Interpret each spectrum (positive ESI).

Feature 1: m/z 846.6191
**DOMINANT, over 70%** 184.073
**MAJOR, 30 to 70%** 661.612 [C43H81O4+]
**MINOR, 10 to 30%** 76.077 [C3H10NO+] / 599.504
**TRACE, up to 10%** 280.996 / 313.273 [C19H37O3+] / 423.746 / 477.217 / 576.337 / 721.765
What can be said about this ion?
phosphatidylserine; PS 40:1; C46H88NO10P; [M+H]+. RT = 16.5 min

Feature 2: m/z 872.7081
**DOMINANT, over 70%** 184.073
**MINOR, 10 to 30%** 687.529 / 687.629 [C45H83O4+]
**TRACE, up to 10%** 223.973 / 721.951 / 872.714 [C50H99NO8P+ (precursor)]
What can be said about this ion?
Level 3: PC 42:1 | C50H98NO8P | [M+H]+. Sum composition; the individual chains are not resolved. RT = 16.5 min

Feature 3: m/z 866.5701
**DOMINANT, over 70%** 184.073
**MAJOR, 30 to 70%** 623.504 [C41H67O4+] / 649.519 [C43H69O4+]
**MINOR, 10 to 30%** 363.290 [C23H39O3+]
**TRACE, up to 10%** 339.289 [C21H39O3+] / 389.305 [C25H41O3+] / 624.505
Which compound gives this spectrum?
Precursor ion composition C51H81NO8P+; no structure assigned. RT = 16.3 min

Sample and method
Organism: Mus musculus
Acquired on: Q Exactive
Genotype: wild type
Material: whole brain
Extract: chloroform lipid extract, 3x diluted
Study: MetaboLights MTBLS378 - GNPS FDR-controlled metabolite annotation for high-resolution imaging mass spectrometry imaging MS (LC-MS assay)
